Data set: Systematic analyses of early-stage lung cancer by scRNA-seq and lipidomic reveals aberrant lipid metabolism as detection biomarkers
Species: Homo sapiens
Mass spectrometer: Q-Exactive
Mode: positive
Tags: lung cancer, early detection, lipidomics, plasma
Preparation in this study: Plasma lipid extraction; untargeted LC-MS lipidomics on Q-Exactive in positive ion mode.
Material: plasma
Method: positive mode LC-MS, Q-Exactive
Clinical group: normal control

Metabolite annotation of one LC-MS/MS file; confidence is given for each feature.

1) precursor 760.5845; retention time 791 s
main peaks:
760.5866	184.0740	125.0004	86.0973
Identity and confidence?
Fragment formulas: 184.0740 C5H15NO4P+, 86.0973 C5H12N+. [M+H]+ of PC 34:1, C42H82NO8P (rule-based lipid annotation).

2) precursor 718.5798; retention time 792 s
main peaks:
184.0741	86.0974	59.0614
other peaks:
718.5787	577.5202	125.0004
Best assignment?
Fragment formulas: 184.0741 C5H15NO4P+, 86.0974 C5H12N+. [M+H]+ of PC O-32:1, C40H80NO7P (rule-based lipid annotation).

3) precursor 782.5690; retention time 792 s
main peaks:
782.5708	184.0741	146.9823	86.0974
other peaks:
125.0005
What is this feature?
Peaks explained: 146.9823 C2H5NaO4P+, 86.0974 C5H12N+. Ion formula C42H82NNaO8P+; adduct and structure open. Likely class: Glycerophospholipids.

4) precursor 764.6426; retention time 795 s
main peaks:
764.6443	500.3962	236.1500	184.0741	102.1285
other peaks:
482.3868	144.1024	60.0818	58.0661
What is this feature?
Fragments: 500.3962 C28H54NO6+, 482.3868 C28H52NO5+, 236.1500 C10H22NO5+, 102.1285 C6H16N+. Fragments are those of a DGTS or DGTA betaine lipid. Mass fits DGTS 36:2, C46H85NO7, as [M+H]+.

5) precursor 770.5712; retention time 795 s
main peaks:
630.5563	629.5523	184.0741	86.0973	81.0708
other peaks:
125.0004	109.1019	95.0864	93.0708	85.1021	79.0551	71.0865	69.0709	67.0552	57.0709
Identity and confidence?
Peaks explained: 184.0741 C5H15NO4P+, 86.0973 C5H12N+. Ion formula C43H81NO8P+; adduct and structure open. Likely class: Glycerophospholipids.

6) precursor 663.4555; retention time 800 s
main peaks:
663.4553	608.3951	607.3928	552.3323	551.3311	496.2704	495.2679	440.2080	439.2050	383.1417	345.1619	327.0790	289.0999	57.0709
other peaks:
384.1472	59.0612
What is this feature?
Losses: C4H8 (butene) to 607.3928. C42H63O4P, seen as [M+H]+. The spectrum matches Tris(2,4-di-tert-butylphenyl)phosphate, CC(C)(C)c1ccc(OP(=O)(Oc2ccc(C(C)(C)C)cc2C(C)(C)C)Oc2ccc(C(C)(C)C)cc2C(C)(C)C)c(C(C)(C)C)c1 (MSI level 2). Class: Organic acids and derivatives > Organic phosphoric acids and derivatives.

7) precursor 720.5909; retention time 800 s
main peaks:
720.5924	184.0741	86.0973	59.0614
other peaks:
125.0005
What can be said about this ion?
Fragment formulas: 184.0741 C5H15NO4P+, 86.0973 C5H12N+. ether phosphatidylcholine; PC O-32:0; C40H82NO7P; [M+H]+.

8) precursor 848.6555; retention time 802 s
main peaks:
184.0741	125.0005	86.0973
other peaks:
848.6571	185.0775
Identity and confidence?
Assigned ions: 184.0741 C5H15NO4P+, 125.0005 C2H6O4P+, 86.0973 C5H12N+. Level 3: PC O-42:6 | C50H90NO7P | [M+H]+.

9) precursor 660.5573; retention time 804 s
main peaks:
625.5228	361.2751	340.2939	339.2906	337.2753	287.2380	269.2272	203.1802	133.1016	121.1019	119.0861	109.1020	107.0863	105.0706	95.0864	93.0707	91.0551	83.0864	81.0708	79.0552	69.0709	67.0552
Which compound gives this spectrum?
Assigned ions: 339.2906 C21H39O3+, 95.0864 C7H11+, 81.0708 C6H9+. Level 3: DG 18:1_20:4 | C41H70O5 | [M+NH4]+.

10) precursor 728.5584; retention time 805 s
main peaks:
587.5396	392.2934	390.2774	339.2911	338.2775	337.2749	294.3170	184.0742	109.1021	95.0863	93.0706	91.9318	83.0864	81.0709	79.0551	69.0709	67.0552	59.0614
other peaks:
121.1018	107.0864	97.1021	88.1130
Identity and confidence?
Ion formula C41H79NO7P+; adduct and structure open. Likely class: Glycerophospholipids.

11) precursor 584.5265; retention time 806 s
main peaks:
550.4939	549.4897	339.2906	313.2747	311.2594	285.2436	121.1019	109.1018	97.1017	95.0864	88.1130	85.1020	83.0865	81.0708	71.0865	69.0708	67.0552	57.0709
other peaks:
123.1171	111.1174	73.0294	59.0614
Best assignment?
Fragment formulas: 549.4897 C35H65O4+, 311.2594 C19H35O3+, 285.2436 C17H33O3+. Ion formula C35H70NO5+; adduct and structure open. Likely class: Glycerolipids.

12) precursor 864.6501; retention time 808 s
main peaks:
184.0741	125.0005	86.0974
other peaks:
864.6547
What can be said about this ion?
Fragment formulas: 184.0741 C5H15NO4P+, 125.0005 C2H6O4P+, 86.0974 C5H12N+. Ion C50H91NO8P+, likely [M+H]+ of C50H90NO8P; structure open. Likely class: Glycerophospholipids.

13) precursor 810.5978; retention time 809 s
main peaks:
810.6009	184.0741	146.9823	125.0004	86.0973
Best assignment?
Assigned ions: 184.0741 C5H15NO4P+, 125.0004 C2H6O4P+, 86.0973 C5H12N+. Ion C46H85NO8P+, likely [M+H]+ of C46H84NO8P; structure open. Likely class: Glycerophospholipids.

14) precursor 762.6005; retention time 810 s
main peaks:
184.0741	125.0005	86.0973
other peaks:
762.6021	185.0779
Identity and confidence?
Assigned ions: 184.0741 C5H15NO4P+, 125.0005 C2H6O4P+, 86.0973 C5H12N+. phosphatidylcholine; PC 34:0; C42H84NO8P; [M+H]+. Sum composition; the individual chains are not resolved.

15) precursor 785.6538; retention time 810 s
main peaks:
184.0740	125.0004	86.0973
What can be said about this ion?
Peaks explained: 184.0740 C5H15NO4P+, 86.0973 C5H12N+. [M+H]+ of SM 40:2;O2, C45H89N2O6P (rule-based lipid annotation).

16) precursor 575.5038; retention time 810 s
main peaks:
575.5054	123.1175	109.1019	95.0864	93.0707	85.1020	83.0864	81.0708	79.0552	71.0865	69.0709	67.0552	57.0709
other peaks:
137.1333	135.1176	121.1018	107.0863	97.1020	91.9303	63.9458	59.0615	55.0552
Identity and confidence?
Fragments: 95.0864 C7H11+, 81.0708 C6H9+. Ion formula C37H67O4+; adduct and structure open. Likely class: Glycerolipids.

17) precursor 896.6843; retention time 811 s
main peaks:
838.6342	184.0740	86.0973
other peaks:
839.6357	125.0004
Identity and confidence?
Not annotated.

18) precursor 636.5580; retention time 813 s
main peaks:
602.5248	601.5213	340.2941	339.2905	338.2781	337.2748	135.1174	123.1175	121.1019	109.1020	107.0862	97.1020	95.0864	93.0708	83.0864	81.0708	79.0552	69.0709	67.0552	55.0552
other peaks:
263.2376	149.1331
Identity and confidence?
Main product ions: 601.5213 C39H69O4+, 339.2905 C21H39O3+, 337.2748 C21H37O3+, 95.0864 C7H11+, 81.0708 C6H9+, 67.0552 C5H7+. diacylglycerol; DG 18:1_18:2; C39H70O5; [M+NH4]+.

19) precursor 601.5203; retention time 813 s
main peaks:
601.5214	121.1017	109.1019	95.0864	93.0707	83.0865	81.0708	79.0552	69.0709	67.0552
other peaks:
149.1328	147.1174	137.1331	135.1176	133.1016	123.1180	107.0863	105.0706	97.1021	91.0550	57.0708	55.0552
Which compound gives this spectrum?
Assigned ions: 95.0864 C7H11+, 81.0708 C6H9+, 67.0552 C5H7+. Ion C39H69O4+, likely [M+H-H2O]+ of C39H70O5; structure open. Likely class: Glycerolipids.

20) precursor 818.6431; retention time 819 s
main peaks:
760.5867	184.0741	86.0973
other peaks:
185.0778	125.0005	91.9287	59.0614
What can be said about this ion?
Ion formula C47H90NNaO6P+; adduct and structure open. Another ion of the same compound would help confirm this.
